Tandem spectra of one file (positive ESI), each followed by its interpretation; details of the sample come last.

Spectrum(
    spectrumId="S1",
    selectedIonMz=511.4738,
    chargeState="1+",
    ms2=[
    (55.055,7,"C4H7+"),
    (57.071,90,"C4H9+"),
    (71.086,100,"C5H11+"),
    (83.050,8,"C5H7O+"),
    (85.102,64,"C6H13+"),
    (99.117,8,"C7H15+"),
    (101.060,47,"C5H9O2+"),
    (111.045,34,"C6H7O2+"),
    (113.133,7,"C8H17+"),
    (129.055,42,"C6H9O3+"),
    (147.065,35,"C6H11O4+"),
    (256.263,4),
    (311.259,32,"C19H35O3+"),
    (329.269,4)
]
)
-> The ion is C32H63O4+. Class: Fatty Acyls. Estimated probability 0.99. tR 765 s.

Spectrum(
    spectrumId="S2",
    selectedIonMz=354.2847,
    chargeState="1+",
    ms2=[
    (57.071,2),
    (59.050,21,"C3H7O+"),
    (83.086,1),
    (87.045,12,"C4H7O2+"),
    (89.060,3),
    (101.097,4),
    (103.076,100,"C5H11O2+"),
    (104.079,3),
    (107.071,1),
    (119.071,3),
    (163.133,3),
    (175.133,6,"C9H19O3+"),
    (354.286,2,"precursor")
]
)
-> C17H40NO6+; most likely C17H36O6 as [M+NH4]+. No structure assigned. Class: Organooxygen compounds. Estimated probability 0.95. tR 765 s.
Chance of each structure for C17H36O6 [M+NH4]+: CCCCOCCOCCOCOCCOCCOCCCC: 42%; something else: 58%

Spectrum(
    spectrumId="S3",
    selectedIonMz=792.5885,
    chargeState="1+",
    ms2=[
    (60.082,4,"C3H10N+"),
    (71.074,1),
    (86.097,21,"C5H12N+"),
    (98.985,1),
    (104.108,1),
    (125.000,12,"C2H6O4P+"),
    (184.074,100,"C5H15NO4P+"),
    (185.078,2),
    (792.591,6,"precursor")
]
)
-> [M+H]+ of PC O-38:6, C46H82NO7P (rule-based lipid annotation). tR 768 s.

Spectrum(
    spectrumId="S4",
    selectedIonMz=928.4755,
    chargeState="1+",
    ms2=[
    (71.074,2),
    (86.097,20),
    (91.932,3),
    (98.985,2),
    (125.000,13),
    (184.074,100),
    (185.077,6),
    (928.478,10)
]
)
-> No annotation. tR 768 s.

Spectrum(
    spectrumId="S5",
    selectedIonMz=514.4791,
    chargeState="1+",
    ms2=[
    (57.071,77,"C4H9+"),
    (71.086,100,"C5H11+"),
    (83.050,7,"C5H7O+"),
    (85.102,67,"C6H13+"),
    (88.113,14),
    (91.933,13),
    (101.060,47,"C5H9O2+"),
    (111.045,41,"C6H7O2+"),
    (129.055,55,"C6H9O3+"),
    (147.065,48,"C6H11O4+"),
    (297.243,30),
    (311.258,32),
    (315.253,12,"C18H35O4+"),
    (497.461,25,"C31H61O4+")
]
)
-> C31H64NO4+; most likely C31H60O4 as [M+NH4]+. No structure assigned. Class: Fatty Acyls. Estimated probability 0.99. tR 769 s.
Chance of each structure for C31H60O4 [M+NH4]+: 1-O-dodecyl 6-O-tridecyl hexanedioate, CCCCCCCCCCCCCOC(=O)CCCCC(=O)OCCCCCCCCCCCC: 11%; CC(C)CCCCCCCCCCOC(=O)CCCCC(=O)OCCCCCCCCCC(C)C (in silico): 4%; something else: 85%

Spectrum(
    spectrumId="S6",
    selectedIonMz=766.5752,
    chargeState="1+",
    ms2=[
    (60.082,4,"C3H10N+"),
    (71.074,2),
    (86.097,21,"C5H12N+"),
    (98.985,1),
    (104.108,1),
    (125.000,13,"C2H6O4P+"),
    (184.074,100,"C5H15NO4P+"),
    (185.077,2),
    (625.519,1),
    (766.575,7,"precursor")
]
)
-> ether phosphatidylcholine; PC O-36:5; C44H80NO7P; [M+H]+. Sum composition; the individual chains are not resolved. tR 769 s.

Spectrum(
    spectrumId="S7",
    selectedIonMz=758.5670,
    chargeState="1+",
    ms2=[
    (60.082,3),
    (71.074,1),
    (86.097,18,"C5H12N+"),
    (91.930,1),
    (104.107,1),
    (125.000,11,"C2H6O4P+"),
    (184.074,100,"C5H15NO4P+"),
    (185.077,3),
    (758.570,10,"precursor")
]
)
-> [M+H]+ of PC 34:2, C42H80NO8P (rule-based lipid annotation). Sum composition; the individual chains are not resolved. tR 771 s.

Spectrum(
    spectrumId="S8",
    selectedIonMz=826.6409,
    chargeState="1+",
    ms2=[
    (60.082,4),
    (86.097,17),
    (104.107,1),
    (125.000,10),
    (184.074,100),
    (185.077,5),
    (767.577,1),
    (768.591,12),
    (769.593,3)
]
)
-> No confident match or formula. tR 771 s.

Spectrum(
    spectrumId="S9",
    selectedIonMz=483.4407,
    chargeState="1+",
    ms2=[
    (55.055,5,"C4H7+"),
    (57.071,71,"C4H9+"),
    (59.061,5),
    (71.086,100,"C5H11+"),
    (83.050,7,"C5H7O+"),
    (85.102,78,"C6H13+"),
    (91.932,16),
    (93.911,4),
    (99.117,8,"C7H15+"),
    (101.060,65,"C5H9O2+"),
    (111.044,55,"C6H7O2+"),
    (129.055,60,"C6H9O3+"),
    (147.065,58,"C6H11O4+"),
    (297.242,25,"C18H33O3+")
]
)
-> C30H59O4+; most likely C30H58O4 as [M+H]+. No structure assigned. Class: Fatty Acyls. Estimated probability 0.98. tR 772 s.
Chance of each structure for C30H58O4 [M+H]+: bis(10-methylundecyl) hexanedioate, CC(C)CCCCCCCCCOC(=O)CCCCC(=O)OCCCCCCCCCC(C)C: 24%; didodecyl hexanedioate, CCCCCCCCCCCCOC(=O)CCCCC(=O)OCCCCCCCCCCCC: 9%; bis(2-ethyldecyl) hexanedioate, CCCCCCCCC(CC)COC(=O)CCCCC(=O)OCC(CC)CCCCCCCC: 5%; bis(2-butyloctyl) hexanedioate, CCCCCCC(CCCC)COC(=O)CCCCC(=O)OCC(CCCC)CCCCCC: 4%; something else: 58%

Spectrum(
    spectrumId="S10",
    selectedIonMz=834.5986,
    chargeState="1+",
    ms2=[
    (60.082,5,"C3H10N+"),
    (71.074,2),
    (86.097,24,"C5H12N+"),
    (91.932,2),
    (98.985,1),
    (104.108,2),
    (125.000,14,"C2H6O4P+"),
    (184.074,100,"C5H15NO4P+"),
    (185.077,3),
    (834.604,9,"precursor")
]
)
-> Lipid: PC 40:6 (C48H84NO8P, [M+H]+). Only the total of carbons and double bonds is known. tR 772 s.

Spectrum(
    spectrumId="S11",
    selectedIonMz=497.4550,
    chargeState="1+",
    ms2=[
    (55.055,7,"C4H7+"),
    (57.071,93,"C4H9+"),
    (71.086,100,"C5H11+"),
    (83.050,9,"C5H7O+"),
    (85.102,77,"C6H13+"),
    (91.933,10),
    (99.118,12,"C7H15+"),
    (101.060,50,"C5H9O2+"),
    (111.045,45,"C6H7O2+"),
    (113.133,10,"C8H17+"),
    (129.055,49,"C6H9O3+"),
    (147.065,45,"C6H11O4+"),
    (297.242,15,"C18H33O3+"),
    (311.259,11,"C19H35O3+")
]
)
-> The ion is C31H61O4+. Class: Fatty Acyls. Estimated probability 0.99. tR 773 s.

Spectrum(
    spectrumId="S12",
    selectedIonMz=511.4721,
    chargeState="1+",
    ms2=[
    (57.071,72,"C4H9+"),
    (71.086,100,"C5H11+"),
    (83.050,8,"C5H7O+"),
    (85.102,60,"C6H13+"),
    (91.933,11),
    (99.117,8,"C7H15+"),
    (101.060,42,"C5H9O2+"),
    (111.045,37,"C6H7O2+"),
    (113.133,7,"C8H17+"),
    (127.149,7,"C9H19+"),
    (129.055,48,"C6H9O3+"),
    (147.065,34,"C6H11O4+"),
    (311.259,28,"C19H35O3+"),
    (329.268,10,"C19H37O4+")
]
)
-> The ion is C32H63O4+. Class: Fatty Acyls. Estimated probability 0.99. tR 774 s.

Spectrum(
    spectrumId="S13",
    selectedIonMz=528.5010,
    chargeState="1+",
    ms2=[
    (57.071,79,"C4H9+"),
    (71.086,100,"C5H11+"),
    (83.050,10,"C5H7O+"),
    (85.102,65,"C6H13+"),
    (91.934,9),
    (99.117,9,"C7H15+"),
    (101.060,41,"C5H9O2+"),
    (111.045,35,"C6H7O2+"),
    (113.134,10,"C8H17+"),
    (129.055,45,"C6H9O3+"),
    (147.065,40,"C6H11O4+"),
    (311.258,49),
    (329.267,20),
    (511.470,20)
]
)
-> C32H66NO4+; most likely C32H62O4 as [M+NH4]+. No structure assigned. Class: Fatty Acyls. Estimated probability 0.99. tR 774 s.
Chance of each structure for C32H62O4 [M+NH4]+: bis(11-methyldodecyl) hexanedioate, CC(C)CCCCCCCCCCOC(=O)CCCCC(=O)OCCCCCCCCCCC(C)C: 23%; ditridecyl hexanedioate, CCCCCCCCCCCCCOC(=O)CCCCC(=O)OCCCCCCCCCCCCC: 6%; bis(3-butylnonyl) hexanedioate, CCCCCCC(CCCC)CCOC(=O)CCCCC(=O)OCCC(CCCC)CCCCCC: 5%; something else: 66%

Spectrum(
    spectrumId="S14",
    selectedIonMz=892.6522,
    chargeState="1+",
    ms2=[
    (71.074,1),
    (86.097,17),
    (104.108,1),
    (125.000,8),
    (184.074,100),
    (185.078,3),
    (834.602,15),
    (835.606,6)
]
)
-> Unknown. tR 775 s.

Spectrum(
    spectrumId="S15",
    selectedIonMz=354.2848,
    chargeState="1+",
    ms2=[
    (57.071,2),
    (59.050,21,"C3H7O+"),
    (83.086,1),
    (87.045,11,"C4H7O2+"),
    (89.060,3),
    (101.097,3),
    (103.076,100,"C5H11O2+"),
    (104.079,3),
    (119.071,4),
    (163.133,3),
    (175.133,7,"C9H19O3+"),
    (354.285,2,"precursor")
]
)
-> C17H40NO6+; most likely C17H36O6 as [M+NH4]+. No structure assigned. Class: Organooxygen compounds. Estimated probability 0.95. tR 775 s.
Chance of each structure for C17H36O6 [M+NH4]+: CCCCOCCOCCOCOCCOCCOCCCC: 42%; something else: 58%

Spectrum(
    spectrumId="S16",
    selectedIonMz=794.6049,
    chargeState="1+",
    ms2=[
    (60.082,3),
    (71.074,1),
    (86.097,17,"C5H12N+"),
    (91.933,1),
    (98.985,1),
    (104.107,2),
    (125.000,11,"C2H6O4P+"),
    (184.074,100,"C5H15NO4P+"),
    (185.077,2),
    (794.607,9,"precursor")
]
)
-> Level 3: PC O-38:5 | C46H84NO7P | [M+H]+. tR 776 s.

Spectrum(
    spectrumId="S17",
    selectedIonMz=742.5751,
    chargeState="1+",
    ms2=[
    (60.082,3),
    (71.074,1),
    (86.097,17,"C5H12N+"),
    (104.108,1),
    (125.000,10,"C2H6O4P+"),
    (184.074,100,"C5H15NO4P+"),
    (185.077,6),
    (742.576,4,"precursor")
]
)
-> Level 3: PC O-34:3 | C42H80NO7P | [M+H]+. Only the total of carbons and double bonds is known. tR 776 s.

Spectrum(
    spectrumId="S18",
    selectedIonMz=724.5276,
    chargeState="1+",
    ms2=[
    (67.055,33,"C5H7+"),
    (69.071,11,"C5H9+"),
    (79.055,27,"C6H7+"),
    (81.071,28,"C6H9+"),
    (91.055,28,"C7H7+"),
    (93.071,25,"C7H9+"),
    (95.086,21,"C7H11+"),
    (105.071,17,"C8H9+"),
    (107.086,11,"C8H11+"),
    (119.086,21,"C9H11+"),
    (131.086,11,"C10H11+"),
    (266.284,17,"C18H36N+"),
    (361.274,100,"C23H37O3+"),
    (364.261,49,"C18H39NO4P+")
]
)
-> [M+H]+ of PE O-36:5, C41H74NO7P. Estimated probability 0.98. tR 776 s.

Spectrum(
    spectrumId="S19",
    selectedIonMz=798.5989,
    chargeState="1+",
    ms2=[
    (60.082,4,"C3H10N+"),
    (71.074,1),
    (86.097,18,"C5H12N+"),
    (87.100,2),
    (104.108,1),
    (125.000,11,"C2H6O4P+"),
    (184.074,100,"C5H15NO4P+"),
    (185.077,7),
    (186.078,3),
    (798.602,6,"precursor")
]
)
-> The ion is C45H85NO8P+. Class: Glycerophospholipids. Estimated probability 1.00. tR 776 s.

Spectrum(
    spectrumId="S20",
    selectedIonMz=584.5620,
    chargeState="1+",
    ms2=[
    (57.071,7,"C4H9+"),
    (64.952,5),
    (70.066,9,"C4H8N+"),
    (71.086,9,"C5H11+"),
    (86.097,4,"C5H12N+"),
    (88.113,4,"C5H14N+"),
    (91.929,5),
    (132.102,5,"C6H14NO2+"),
    (146.118,6,"C7H16NO2+"),
    (300.290,48,"C18H38NO2+"),
    (301.292,4),
    (311.295,61,"C20H39O2+"),
    (312.298,5),
    (584.562,100,"precursor")
]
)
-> The ion is C36H74NO4+. Class: Fatty Acyls. Estimated probability 0.98. tR 779 s.

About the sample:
Sample origin: Homo sapiens
MS platform: Q-Exactive
Preparation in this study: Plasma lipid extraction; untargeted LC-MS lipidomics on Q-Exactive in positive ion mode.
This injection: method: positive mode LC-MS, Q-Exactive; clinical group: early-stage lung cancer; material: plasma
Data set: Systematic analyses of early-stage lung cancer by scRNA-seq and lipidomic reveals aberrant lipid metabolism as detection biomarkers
